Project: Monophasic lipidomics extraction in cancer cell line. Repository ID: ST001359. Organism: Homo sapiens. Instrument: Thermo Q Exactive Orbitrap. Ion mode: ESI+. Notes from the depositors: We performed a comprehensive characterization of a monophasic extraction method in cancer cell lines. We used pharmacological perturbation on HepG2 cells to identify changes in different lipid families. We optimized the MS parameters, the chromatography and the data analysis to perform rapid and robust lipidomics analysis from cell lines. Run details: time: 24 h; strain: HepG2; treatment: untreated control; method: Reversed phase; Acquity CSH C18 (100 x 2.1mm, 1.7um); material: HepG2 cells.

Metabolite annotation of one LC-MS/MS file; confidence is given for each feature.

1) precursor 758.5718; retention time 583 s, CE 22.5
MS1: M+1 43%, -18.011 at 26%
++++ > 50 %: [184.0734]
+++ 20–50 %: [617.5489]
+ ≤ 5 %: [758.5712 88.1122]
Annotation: The ion is C42H81NO8P+.

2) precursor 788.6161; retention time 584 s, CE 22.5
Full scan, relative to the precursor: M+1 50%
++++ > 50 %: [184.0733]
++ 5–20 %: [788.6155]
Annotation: Lipid PC 36:1 (C44H86NO8P, [M+H]+); chains and positions are not fixed.

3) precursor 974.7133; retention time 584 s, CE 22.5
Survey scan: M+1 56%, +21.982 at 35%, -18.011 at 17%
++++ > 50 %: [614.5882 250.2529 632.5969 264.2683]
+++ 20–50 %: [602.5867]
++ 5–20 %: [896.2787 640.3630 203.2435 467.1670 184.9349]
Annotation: No annotation.

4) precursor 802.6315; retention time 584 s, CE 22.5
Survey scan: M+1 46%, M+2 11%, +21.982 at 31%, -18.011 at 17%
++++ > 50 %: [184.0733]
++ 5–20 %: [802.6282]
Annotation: PC 37:1, C45H88NO8P, [M+H]+; phosphatidylcholine by its class-specific fragments. Only the total of carbons and double bonds is known.

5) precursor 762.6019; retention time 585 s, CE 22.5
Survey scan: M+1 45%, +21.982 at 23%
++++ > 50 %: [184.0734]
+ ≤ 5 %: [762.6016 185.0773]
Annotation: C42H85NO8P+; most likely C42H84NO8P as [M+H]+. No structure assigned.

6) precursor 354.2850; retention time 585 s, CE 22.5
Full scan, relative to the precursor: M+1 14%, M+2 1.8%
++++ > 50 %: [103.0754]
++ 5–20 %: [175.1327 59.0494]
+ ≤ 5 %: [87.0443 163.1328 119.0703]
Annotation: C17H40NO6+; most likely C17H36O6 as [M+NH4]+. No structure assigned.
Possible structures for C17H36O6 [M+NH4]+ (probability): CCCCOCCOCCOCOCCOCCOCCCC, p=0.24; other, p=0.76

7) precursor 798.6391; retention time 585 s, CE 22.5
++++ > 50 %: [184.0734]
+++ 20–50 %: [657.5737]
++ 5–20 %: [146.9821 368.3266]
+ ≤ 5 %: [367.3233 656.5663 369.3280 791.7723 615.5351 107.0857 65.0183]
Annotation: C46H89NO7P+; most likely C46H88NO7P as [M+H]+. No structure assigned.

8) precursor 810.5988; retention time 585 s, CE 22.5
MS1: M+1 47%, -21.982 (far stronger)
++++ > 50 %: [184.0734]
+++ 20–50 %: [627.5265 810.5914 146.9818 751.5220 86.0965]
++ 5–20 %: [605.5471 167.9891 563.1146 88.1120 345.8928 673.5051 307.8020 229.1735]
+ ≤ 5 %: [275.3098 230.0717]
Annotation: The ion is C44H86NNaO8P+.

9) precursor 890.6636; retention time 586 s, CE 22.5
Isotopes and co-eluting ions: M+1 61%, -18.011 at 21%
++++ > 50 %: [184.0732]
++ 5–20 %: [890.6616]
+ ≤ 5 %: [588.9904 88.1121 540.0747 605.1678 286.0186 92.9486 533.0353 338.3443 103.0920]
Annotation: Level 3: PC 44:6 | C52H92NO8P | [M+H]+. Only the total of carbons and double bonds is known.

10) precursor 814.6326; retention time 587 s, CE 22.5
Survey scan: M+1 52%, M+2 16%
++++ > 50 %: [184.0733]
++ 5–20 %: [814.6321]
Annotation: C46H89NO8P+; most likely C46H88NO8P as [M+H]+. No structure assigned. Likely class: Glycerophospholipids.

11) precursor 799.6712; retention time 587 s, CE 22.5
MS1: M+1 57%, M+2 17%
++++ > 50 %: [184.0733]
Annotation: Lipid SM 41:2;O2 (C46H91N2O6P, [M+H]+); chains and positions are not fixed.

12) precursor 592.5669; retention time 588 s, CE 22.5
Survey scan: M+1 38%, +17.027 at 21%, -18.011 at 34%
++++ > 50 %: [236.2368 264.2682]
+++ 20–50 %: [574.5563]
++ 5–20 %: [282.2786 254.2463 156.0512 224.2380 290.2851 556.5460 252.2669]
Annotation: Fragments are those of a ceramide. Mass fits Cer 38:2;O2, C38H73NO3, as [M+H]+.

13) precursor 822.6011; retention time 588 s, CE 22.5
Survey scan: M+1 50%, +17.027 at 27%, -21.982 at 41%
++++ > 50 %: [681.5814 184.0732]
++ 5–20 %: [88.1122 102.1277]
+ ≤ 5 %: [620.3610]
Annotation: The ion is C47H85NO8P+.

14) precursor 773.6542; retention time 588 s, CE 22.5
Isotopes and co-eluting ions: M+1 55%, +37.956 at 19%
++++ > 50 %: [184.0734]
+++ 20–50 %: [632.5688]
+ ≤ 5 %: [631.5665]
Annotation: Lipid SM 39:1;O2 (C44H89N2O6P, [M+H]+); chains and positions are not fixed.

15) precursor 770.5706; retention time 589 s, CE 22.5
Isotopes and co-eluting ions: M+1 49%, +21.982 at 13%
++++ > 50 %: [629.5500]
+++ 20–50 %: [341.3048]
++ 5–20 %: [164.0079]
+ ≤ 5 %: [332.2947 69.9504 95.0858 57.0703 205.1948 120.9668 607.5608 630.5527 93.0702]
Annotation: phosphatidylethanolamine; PE 38:3; C43H80NO8P; [M+H]+.

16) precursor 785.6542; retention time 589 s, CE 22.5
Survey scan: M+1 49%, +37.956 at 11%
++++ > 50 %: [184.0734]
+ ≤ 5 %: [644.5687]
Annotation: Lipid SM 40:2;O2 (C45H89N2O6P, [M+H]+); chains and positions are not fixed.

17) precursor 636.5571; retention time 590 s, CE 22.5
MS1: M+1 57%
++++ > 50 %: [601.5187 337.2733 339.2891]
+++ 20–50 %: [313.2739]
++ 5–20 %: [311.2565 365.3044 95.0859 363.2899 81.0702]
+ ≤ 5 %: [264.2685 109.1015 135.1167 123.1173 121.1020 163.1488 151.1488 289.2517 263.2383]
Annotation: DG 36:3, C39H70O5, [M+NH4]+; diacylglycerol by its class-specific fragments. Sum composition; the individual chains are not resolved.

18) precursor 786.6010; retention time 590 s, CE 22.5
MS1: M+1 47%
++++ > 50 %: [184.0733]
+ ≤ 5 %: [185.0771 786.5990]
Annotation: The ion is C44H85NO8P+.

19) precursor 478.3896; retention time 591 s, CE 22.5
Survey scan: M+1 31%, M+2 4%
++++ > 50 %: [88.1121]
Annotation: The ion is C29H52NO4+.

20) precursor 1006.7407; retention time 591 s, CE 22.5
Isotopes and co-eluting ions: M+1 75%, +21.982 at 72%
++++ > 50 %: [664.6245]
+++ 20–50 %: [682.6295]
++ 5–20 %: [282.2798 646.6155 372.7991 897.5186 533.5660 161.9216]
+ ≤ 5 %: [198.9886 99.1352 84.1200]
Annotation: No confident match or formula.

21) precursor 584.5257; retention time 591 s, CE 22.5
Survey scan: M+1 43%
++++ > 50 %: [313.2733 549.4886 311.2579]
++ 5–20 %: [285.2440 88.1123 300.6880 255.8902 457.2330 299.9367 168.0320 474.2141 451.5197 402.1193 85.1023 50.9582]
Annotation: Fragments are those of a diacylglycerol. Mass fits DG 16:0_16:1, C35H66O5, as [M+NH4]+. Chain lengths come from the fragments; sn-positions and double-bond positions are open.

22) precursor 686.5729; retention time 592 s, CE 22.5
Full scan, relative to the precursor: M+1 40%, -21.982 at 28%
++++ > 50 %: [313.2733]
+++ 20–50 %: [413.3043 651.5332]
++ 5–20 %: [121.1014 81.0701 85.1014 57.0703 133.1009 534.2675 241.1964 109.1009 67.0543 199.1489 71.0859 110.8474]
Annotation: Head-group and chain ions give diacylglycerol: DG 16:0_24:6, C43H72O5, [M+NH4]+. Chain lengths come from the fragments; sn-positions and double-bond positions are open.

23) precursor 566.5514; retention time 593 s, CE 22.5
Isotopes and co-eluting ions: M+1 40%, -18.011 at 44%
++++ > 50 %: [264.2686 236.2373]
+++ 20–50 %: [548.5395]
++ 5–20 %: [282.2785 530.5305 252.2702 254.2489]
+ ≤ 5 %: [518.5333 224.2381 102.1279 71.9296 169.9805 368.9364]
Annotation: Fragments are those of a ceramide. Mass fits Cer 36:1;O2, C36H71NO3, as [M+H]+. Only the total of carbons and double bonds is known.

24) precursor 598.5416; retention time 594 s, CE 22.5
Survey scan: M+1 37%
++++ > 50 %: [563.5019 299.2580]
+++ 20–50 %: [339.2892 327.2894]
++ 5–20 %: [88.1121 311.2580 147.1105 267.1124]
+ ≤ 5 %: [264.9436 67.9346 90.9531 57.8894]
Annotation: The ion is C36H72NO5+. Likely class: Glycerolipids.

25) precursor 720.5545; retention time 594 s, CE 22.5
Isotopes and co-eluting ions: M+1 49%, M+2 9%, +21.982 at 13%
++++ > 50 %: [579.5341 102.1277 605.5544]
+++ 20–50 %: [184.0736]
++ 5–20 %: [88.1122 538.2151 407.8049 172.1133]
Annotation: The ion is C39H79NO8P+. Likely class: Glycerophospholipids.

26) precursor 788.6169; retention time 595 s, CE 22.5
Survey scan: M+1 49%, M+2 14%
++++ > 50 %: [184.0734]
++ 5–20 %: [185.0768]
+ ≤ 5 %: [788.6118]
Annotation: C44H87NO8P+; most likely C44H86NO8P as [M+H]+. No structure assigned. Likely class: Glycerophospholipids.

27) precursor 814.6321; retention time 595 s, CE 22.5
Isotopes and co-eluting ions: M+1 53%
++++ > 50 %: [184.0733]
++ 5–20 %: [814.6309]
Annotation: C46H89NO8P+; most likely C46H88NO8P as [M+H]+. No structure assigned. Likely class: Glycerophospholipids.

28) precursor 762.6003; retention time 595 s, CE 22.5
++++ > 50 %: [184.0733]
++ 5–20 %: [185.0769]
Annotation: C42H85NO8P+; most likely C42H84NO8P as [M+H]+. No structure assigned. Likely class: Glycerophospholipids.

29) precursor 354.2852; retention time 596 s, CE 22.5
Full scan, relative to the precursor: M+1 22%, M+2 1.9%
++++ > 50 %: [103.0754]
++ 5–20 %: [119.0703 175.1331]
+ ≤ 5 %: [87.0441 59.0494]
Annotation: C17H40NO6+; most likely C17H36O6 as [M+NH4]+. No structure assigned.
Possible structures for C17H36O6 [M+NH4]+ (probability): CCCCOCCOCCOCOCCOCCOCCCC, p=0.24; other, p=0.76
